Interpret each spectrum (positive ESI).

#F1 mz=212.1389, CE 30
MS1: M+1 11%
195.1126 [1000][C10H15N2O2+]  212.1390 [311][precursor]  196.1160 [124]  167.1177 [82][C9H15N2O+]  141.0003 [55]  158.0269 [38]  70.0658 [27]  90.0918 [22]
123.0111 [12]  115.0867 [10]
Which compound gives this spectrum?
Ion formula C10H18N3O2+; adduct and structure open. It comes off at 731 s.
Ranked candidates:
- NCCCC1NC(=O)C2CCCN2C1=O as [M+H]+, p=0.34
- O=C1C2CCCN2C(=O)C2CCCN12 as [M+NH4]+, p=0.07
- none of these, p=0.59

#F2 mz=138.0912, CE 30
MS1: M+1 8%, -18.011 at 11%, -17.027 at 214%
121.0649 [1000][C8H9O+]  138.0912 [950][precursor]  122.0682 [92]  93.0703 [35]  136.0214 [27]  91.1136 [18]  91.0547 [16]  97.0763 [15]
136.0755 [15]  90.9675 [15]  95.0859 [14]  97.0651 [12]  98.0968 [11]  136.0618 [11]  111.0918 [11]  111.0808 [10]
What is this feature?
Ion formula C8H12NO+; adduct and structure open. It comes off at 734 s.

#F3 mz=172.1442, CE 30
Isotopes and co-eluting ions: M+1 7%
155.1177 [1000][C8H15N2O+]  172.1443 [684][precursor]  125.1073 [163][C7H13N2+]  89.0714 [112][C3H9N2O+]  100.1124 [109][C6H14N+]  156.1211 [104]  72.0815 [101][C4H10N+]  86.0970 [81][C5H12N+]
154.0863 [71]  113.0711 [69][C5H9N2O+]  125.0962 [68]  126.0913 [64][C7H12NO+]  114.0915 [62][C6H12NO+]  111.0807 [49][C7H11O+]  72.0451 [45][C3H6NO+]  111.0443 [39]
153.1020 [38]  126.1277 [37]  70.0658 [37]  128.1432 [36]  170.1178 [35]  142.0861 [29]
What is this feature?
Ion formula C8H18N3O+; adduct and structure open. It comes off at 739 s.

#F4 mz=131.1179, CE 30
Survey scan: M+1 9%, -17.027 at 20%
114.0916 [1000][C6H12NO+]  72.0815 [373][C4H10N+ (piece *CCCCN)]  131.1179 [219][precursor]  72.0451 [138][C3H6NO+]  115.0949 [95]  116.0983 [93]  86.0970 [26]  60.0453 [17][C2H6NO+]
74.0517 [15]  73.0849 [13]
Annotation?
C6H14N2O, seen as [M+H]+. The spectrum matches N-acetylputrescine, C(N)CCCNC(C)=O (MSI level 2). It comes off at 742 s.

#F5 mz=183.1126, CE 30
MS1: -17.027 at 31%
183.1126 [1000][precursor]  123.0917 [371][C7H11N2+]  113.1075 [79][C6H13N2+]  136.0756 [74][C8H10NO+]  139.1228 [70][C8H15N2+]  72.0815 [60][C4H10N+]  165.0546 [47]  70.0659 [36][C4H8N+]
165.1023 [25][C9H13N2O+]  124.0950 [22]  153.1021 [19][C8H13N2O+]  123.0440 [19][C7H7O2+]  105.0337 [17][C7H5O+]  141.1384 [15]  139.0865 [12]  181.0969 [8]
137.0789 [7]  152.0942 [7]  96.0811 [7]  119.0493 [7]  167.1182 [6]  147.0438 [6]
What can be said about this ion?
Ion formula C9H15N2O2+; adduct and structure open. It comes off at 763 s.

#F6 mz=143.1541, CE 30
100.1124 [1000][C6H14N+]  128.1070 [885]  72.0815 [868][C4H10N+]  121.9662 [307]  84.0813 [227][C5H10N+]  98.0968 [189][C6H12N+]  98.0604 [162]  86.0606 [161]
85.0653 [157]  123.0554 [128]  70.0659 [106][C4H8N+]  126.0913 [104]  117.0700 [95]  58.0660 [95][C3H8N+]  84.0449 [94]  120.0237 [88]
86.0969 [86][C5H12N+]  143.1542 [77][precursor]  100.0760 [76]  55.0551 [72][C4H7+]  114.0915 [66]  101.0600 [64]
What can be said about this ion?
Ion formula C8H19N2+; adduct and structure open. It comes off at 783 s.

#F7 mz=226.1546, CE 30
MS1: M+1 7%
209.1282 [1000][C11H17N2O2+]  226.1547 [680][precursor]  224.1280 [136]  210.1318 [123]  99.0920 [107][C5H11N2+]  129.1387 [87][C7H17N2+]  123.0805 [82][C8H11O+]  112.1123 [76][C7H14N+]
84.0813 [75][C5H10N+]  125.0709 [71][C6H9N2O+]  165.0545 [70]  70.0658 [68][C4H8N+]  169.0857 [62]  121.1011 [51][C9H13+]  181.1334 [48][C10H17N2O+]  137.1072 [39]
167.9364 [39]  84.0450 [35]  207.1125 [33]  72.0815 [32]  211.1077 [31]  58.0660 [31]
What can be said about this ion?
Ion C11H20N3O2+, likely [M+H]+ of C11H19N3O2; structure open. It comes off at 794 s.

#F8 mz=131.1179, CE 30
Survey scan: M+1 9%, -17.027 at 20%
114.0915 [1000][C6H12NO+]  72.0815 [405][C4H10N+ (piece *CCCCN)]  131.1178 [229][precursor]  72.0451 [143][C3H6NO+]  115.0948 [92]  116.0982 [74]  86.0969 [62][C5H12N+]  73.0848 [20]
60.0452 [15][C2H6NO+]  129.1022 [13]  74.0517 [11]
Which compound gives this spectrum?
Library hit: N-acetylputrescine; C6H14N2O; [M+H]+; CC(=O)NCCCCN. It comes off at 800 s.

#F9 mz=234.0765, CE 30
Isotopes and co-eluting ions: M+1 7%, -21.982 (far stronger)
144.9929 [1000][C3H6NaO3S+]  234.0766 [524][precursor]  72.0815 [384][C4H10N+]  84.0814 [320][C5H10N+]  112.0734 [162][C4H11NNaO+]  70.0658 [107][C4H8N+]  57.0707 [92][C4H9+]  145.9963 [52]
129.1387 [43]  179.1062 [39]  112.1120 [38]  95.0859 [36]  129.1017 [34]  152.9912 [31]  163.0032 [28]  97.0653 [27]
106.8591 [26]  118.8880 [24]  110.0715 [24]  99.0447 [24]  113.1077 [24]  101.0600 [24]
What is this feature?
Ion C7H17NNaO4S+, likely [M+Na]+ of C7H17NO4S; structure open. Likely class: Organic sulfonic acids and derivatives. It comes off at 811 s.
Ranked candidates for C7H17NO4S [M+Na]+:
- C[N+](C)(CCO)CCCS(=O)(=O)[O-], p=0.40
- CCN(CCO)CCCS(=O)(=O)O (in silico), p=0.04
- none of these, p=0.56

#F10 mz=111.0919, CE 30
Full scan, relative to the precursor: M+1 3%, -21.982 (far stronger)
111.0919 [1000][precursor]  70.0659 [362][C4H8N+]  109.0763 [167]  95.0608 [103][C5H7N2+]  81.0705 [68]  84.0813 [52][C5H10N+]  55.0551 [51][C4H7+]  109.0650 [50]
67.0550 [39][C5H7+]  83.0610 [38][C4H7N2+]  93.0704 [36]  97.0764 [36][C5H9N2+]  82.0658 [34][C5H8N+]  69.0707 [33][C5H9+]  94.0657 [31][C6H8N+]  68.0503 [28][C4H6N+]
109.1014 [23]  96.0812 [22]  83.0862 [18]  83.0497 [17]  82.0531 [16]  79.0548 [15]
Best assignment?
Ion formula C6H11N2+; adduct and structure open. It comes off at 813 s.

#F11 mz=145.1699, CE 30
72.0815 [1000][C4H10N+]  129.1386 [239][C7H17N2+]  112.1123 [197]  128.1070 [183]  100.1124 [164][C6H14N+]  75.0923 [102][C3H11N2+]  100.0219 [74]  58.0660 [68][C3H8N+]
117.0700 [65]  121.9663 [39]  86.0969 [38]  143.0729 [37]  84.0813 [29]  86.0606 [24]  129.1104 [20]  145.1697 [20][precursor]
123.9644 [17]
What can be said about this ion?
Ion formula C8H21N2+; adduct and structure open. Likely class: Organonitrogen compounds. It comes off at 813 s.

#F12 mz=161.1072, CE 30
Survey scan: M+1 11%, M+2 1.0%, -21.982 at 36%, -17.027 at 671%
144.0807 [1000][C10H10N+]  145.0839 [122]  72.0815 [43][C4H10N+]  146.0268 [28]  159.0915 [19]  91.1145 [18]  114.0915 [15]  100.0760 [13]
116.0983 [11]  159.1491 [11]  132.0807 [10]  70.0659 [10]  100.0221 [10]
What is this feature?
Ion C10H13N2+, likely [M+H]+ of C10H12N2; structure open. Likely class: Indoles and derivatives. It comes off at 814 s.
Ranked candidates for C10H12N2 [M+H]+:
- Tryptamine, NCCc1c[nH]c2ccccc12, p=0.45
- none of these, p=0.55

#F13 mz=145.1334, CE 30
72.0815 [1000][C4H10N+]  129.1386 [255]  112.1123 [230]  128.1070 [166][C7H14NO+]  100.1124 [163][C6H14N+]  100.0219 [99]  75.0923 [98][C3H11N2+]  58.0660 [74][C3H8N+]
145.1334 [66][precursor]  117.0700 [57]  143.0728 [41]  86.0969 [37]  121.9663 [35]  84.0813 [28]  86.0606 [21]  118.0653 [17]
98.0968 [16]
Identity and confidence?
Ion C7H17N2O+, likely [M+H]+ of C7H16N2O; structure open. It comes off at 814 s.
Ranked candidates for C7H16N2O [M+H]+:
- N-(4-aminobutyl)propanamide, CCC(=O)NCCCCN (in silico), p=0.17
- none of these, p=0.83

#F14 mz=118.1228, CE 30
72.0815 [1000][C4H10N+]  101.0600 [583]  55.0551 [261][C4H7+]  100.0760 [260]  56.0504 [181][C3H6N+]  118.1227 [151][precursor]  83.0497 [114]  116.0982 [80]
59.0500 [50][C3H7O+]  73.0848 [47]  100.1124 [47][C6H14N+]  102.0634 [40]  102.0827 [30]  74.0518 [29]  82.0657 [20]  70.0659 [19]
58.0660 [13]  116.0707 [12]
Best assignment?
Ion C6H16NO+, likely [M+H]+ of C6H15NO; structure open. Likely class: Organonitrogen compounds. It comes off at 817 s.
Ranked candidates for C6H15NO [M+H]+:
- N,N-Diethylethanolamine, CCN(CC)CCO, p=0.30
- none of these, p=0.70

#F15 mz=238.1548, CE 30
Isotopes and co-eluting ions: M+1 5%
84.0813 [1000][C5H10N+]  193.1334 [667][C11H17N2O+]  130.0862 [540][C6H12NO2+]  238.1544 [207][precursor]  109.0762 [175][C6H9N2+]  221.1282 [152][C12H17N2O2+]  212.1275 [96]  56.0504 [74][C3H6N+]
72.0815 [62][C4H10N+]  176.1069 [59][C11H14NO+]  85.0847 [45]  179.1065 [41][C11H15O2+]  131.0896 [41]  70.0659 [40][C4H8N+]  57.0707 [39]  99.0920 [31]
165.1385 [31]  194.1173 [28]  194.1371 [27]  123.0805 [26]  141.1385 [24]  207.0567 [22]
Identity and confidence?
Ion C12H20N3O2+, likely [M+H]+ of C12H19N3O2; structure open. Likely class: Carboxylic acids and derivatives. It comes off at 830 s.
Ranked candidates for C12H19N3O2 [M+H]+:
- 2-amino-6-(pyridin-2-ylmethylamino)hexanoic acid, NC(CCCCNCc1ccccn1)C(=O)O, p=0.45
- 1H-azepin-2-yl (2S)-2,6-diaminohexanoate, NCCCCC(N)C(=O)OC1=CC=CC=CN1, p=0.09
- 2-amino-6-(pyridin-3-ylmethylamino)hexanoic acid, NC(CCCCNCc1cccnc1)C(=O)O, p=0.08
- 2-amino-6-(4-aminoanilino)hexanoic acid, Nc1ccc(NCCCCC(N)C(=O)O)cc1, p=0.07
- none of these, p=0.31

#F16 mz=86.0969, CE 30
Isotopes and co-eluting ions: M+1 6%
86.0969 [1000][precursor]  69.0706 [42][C5H9+]  68.0502 [11]  84.0813 [10]
Identity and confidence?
Ion formula C5H12N+; adduct and structure open. It comes off at 832 s.

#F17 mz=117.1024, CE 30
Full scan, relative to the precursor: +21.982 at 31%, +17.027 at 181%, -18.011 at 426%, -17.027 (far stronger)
72.0815 [1000][C4H10N+]  101.0600 [534]  100.0760 [263][C5H10NO+]  55.0551 [247][C4H7+]  56.0503 [158][C3H6N+]  83.0497 [103]  74.0518 [77]  100.1124 [49]
59.0500 [40]  70.0658 [37]  115.0948 [30]  117.1020 [21][precursor]  62.0519 [19]  82.0657 [19]  73.0848 [17]  58.0660 [12]
98.0968 [11]
What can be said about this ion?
Ion formula C5H13N2O+; adduct and structure open. It comes off at 835 s.
Ranked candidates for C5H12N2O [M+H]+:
- N-(4-aminobutyl)formamide, NCCCCNC=O (in silico), p=0.13
- none of these, p=0.87

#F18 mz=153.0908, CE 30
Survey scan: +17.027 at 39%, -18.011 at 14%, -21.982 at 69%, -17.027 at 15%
111.0806 [1000][C7H11O+]  153.0910 [572][precursor]  76.0948 [390]  93.0703 [380][C7H9+]  75.0915 [365]  151.0863 [342]  125.0961 [293][C8H13O+]  134.0599 [291]
107.0857 [269][C8H11+]  136.0756 [267]  72.0815 [199]  95.0496 [189][C6H7O+]  107.0494 [183][C7H7O+]  109.1014 [179][C8H13+]  111.0919 [172]  135.0804 [171][C9H11O+]
95.0859 [169][C7H11+]  109.0651 [167][C7H9O+]  124.0757 [103]  110.0714 [102]  108.0811 [99]  96.0811 [97]
What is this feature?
Ion formula C9H13O2+; adduct and structure open. It comes off at 837 s.

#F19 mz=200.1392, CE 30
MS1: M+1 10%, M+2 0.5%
183.1126 [1000][C9H15N2O2+]  200.1391 [645][precursor]  155.1177 [107][C8H15N2O+]  184.1160 [106]  127.0502 [95][C5H7N2O2+]  99.0556 [88][C4H7N2O+]  84.0813 [66][C5H10N+]  129.1022 [30]
Which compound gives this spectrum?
Ion formula C9H18N3O2+; adduct and structure open. It comes off at 843 s.
Ranked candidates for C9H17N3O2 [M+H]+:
- 3-(4-aminobutyl)-6-methylpiperazine-2,5-dione, CC1NC(=O)C(CCCCN)NC1=O, p=0.42
- none of these, p=0.58

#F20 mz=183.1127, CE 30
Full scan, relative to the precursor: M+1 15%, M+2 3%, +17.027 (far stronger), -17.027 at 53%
183.1127 [1000][precursor]  99.0557 [274][C4H7N2O+]  127.0503 [169][C5H7N2O2+]  155.1177 [156][C8H15N2O+]  84.0813 [135][C5H10N+]  113.1076 [129][C6H13N2+]  72.0815 [89][C4H10N+]  139.1228 [87][C8H15N2+]
136.0756 [67][C8H10NO+]  165.0547 [58]  123.0805 [56][C8H11O+]  74.0971 [39][C4H12N+]  70.0659 [27][C4H8N+]  123.0440 [26][C7H7O2+]  112.0758 [23][C6H10NO+]  138.0914 [20][C8H12NO+]
123.1170 [19]  95.0859 [18][C7H11+]  125.0598 [17][C7H9O2+]  137.0959 [17]  105.0338 [16][C7H5O+]  147.0439 [15]
Identity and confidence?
Ion formula C9H15N2O2+; adduct and structure open. Co-elutes with F19, which gives this ion as a fragment: possibly formed in the source. It comes off at 844 s.

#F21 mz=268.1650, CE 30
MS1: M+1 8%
84.0813 [1000][C5H10N+]  130.0863 [830][C6H12NO2+]  268.1650 [227][precursor]  139.0864 [169][C7H11N2O+]  60.0565 [104]  72.0815 [69][C4H10N+]  131.0897 [65]  85.0847 [56]
70.0658 [52][C4H8N+]  123.0808 [46][C8H11O+]  95.0861 [29]  181.0970 [25]  109.1013 [24]  197.1281 [23]  69.0706 [23]  250.1554 [21]
194.0844 [20]  223.1437 [19]  266.1847 [18]  83.0861 [18]  129.1019 [18]  211.1440 [17]
Best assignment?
Ion formula probably C13H22N3O3+. It comes off at 846 s.

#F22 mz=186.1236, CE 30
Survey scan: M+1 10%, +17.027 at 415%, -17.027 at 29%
169.0970 [1000][C8H13N2O2+]  141.1021 [161][C7H13N2O+]  186.1235 [140][precursor]  72.0815 [99][C4H10N+]  113.1076 [90][C6H13N2+]  170.1011 [86]  70.0659 [49][C4H8N+]  115.0867 [44][C5H11N2O+]
141.1385 [44]  129.1386 [31]  140.1432 [31]  99.0921 [29]  98.0968 [29]  98.0603 [27]  84.0813 [26]  184.1165 [23]
100.0760 [23]  109.0651 [21]  129.1023 [20]  123.1169 [19]  171.1125 [18]  144.0806 [17]
What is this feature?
Ion formula C8H16N3O2+; adduct and structure open. It comes off at 849 s.

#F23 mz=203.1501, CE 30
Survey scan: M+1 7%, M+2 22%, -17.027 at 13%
203.1501 [1000]  116.0708 [485][C5H10NO2+ (piece *CCCC(N)C(=O)O)]  172.1079 [354][C7H14N3O2+]  133.0971 [235][C5H13N2O2+ (piece *NCCCC(N)C(=O)O)]  88.0874 [214][C3H10N3+]  70.0659 [165][C4H8N+]  115.0868 [139][C5H11N2O+]  184.1161 [132]
158.1287 [124][C7H16N3O+]  71.0611 [108][C3H7N2+]  201.1428 [70]  130.0862 [41][C6H12NO2+]  84.0813 [40][C5H10N+]  72.0815 [31][C4H10N+]  173.1116 [29]  117.0741 [27]
185.1191 [21]  126.1026 [21][C6H12N3+]  156.1207 [13]  99.0555 [13]  158.0923 [13]  134.1003 [13]
Annotation?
[M+H]+ of C8H18N4O2: Symmetric dimethylarginine, CN=C(NC)NCCCC(N)C(=O)O. Likely class: Carboxylic acids and derivatives. It comes off at 853 s.
Ranked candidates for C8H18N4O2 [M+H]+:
- Symmetric dimethylarginine, CN=C(NC)NCCCC(N)C(=O)O, p=0.93
- none of these, p=0.07

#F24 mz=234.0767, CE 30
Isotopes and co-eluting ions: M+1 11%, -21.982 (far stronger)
144.9929 [1000][C3H6NaO3S+]  234.0769 [716][precursor]  72.0815 [397][C4H10N+]  84.0814 [237][C5H10N+]  112.0735 [203][C4H11NNaO+]  70.0658 [186][C4H8N+]  179.1064 [110]  232.2016 [54]
86.0969 [50][C5H12N+]  217.1083 [46]  112.1120 [45][C7H14N+]  89.1077 [41]  158.1175 [38]  145.9961 [37]  129.1386 [37]  130.0860 [33]
129.1020 [32]  179.1334 [31]  85.0845 [30]  57.0708 [28]  87.9266 [27]  215.1310 [26]
Identity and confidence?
Ion C7H17NNaO4S+, likely [M+Na]+ of C7H17NO4S; structure open. Likely class: Organic sulfonic acids and derivatives. It comes off at 853 s.
Ranked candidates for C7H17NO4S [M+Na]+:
- C[N+](C)(CCO)CCCS(=O)(=O)[O-], p=0.40
- CCN(CCO)CCCS(=O)(=O)O (in silico), p=0.04
- none of these, p=0.56

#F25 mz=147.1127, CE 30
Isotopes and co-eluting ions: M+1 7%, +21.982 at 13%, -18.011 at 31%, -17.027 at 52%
72.0815 [1000][C4H10N+]  84.0814 [839][C5H10N+]  130.0863 [658][C6H12NO2+]  129.1023 [294][C6H13N2O+]  112.1123 [225]  129.1387 [207]  147.1126 [115][precursor]  75.0924 [103][C3H11N2+]
100.1124 [65]  58.0660 [54][C3H8N+]  100.0219 [53]  73.0848 [53]  131.0896 [51]  85.0847 [42]  100.0760 [39]  145.0841 [36]
130.1420 [24]  70.0659 [24]  102.0917 [23]  113.1156 [20]  128.1070 [20]  123.9646 [18]
Annotation?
Ion formula C6H15N2O2+; adduct and structure open. It comes off at 856 s.

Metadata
Sample origin: Mus musculus gut microbiota
Mass spectrometer: Thermo Q Exactive Orbitrap
Treatment: 13C-cellulose
Time: 24 h
Material: culture medium of fecal microbiota
Method: HILIC positive mode
Dose: 4 g/L
Run details: matrix: Media
Title: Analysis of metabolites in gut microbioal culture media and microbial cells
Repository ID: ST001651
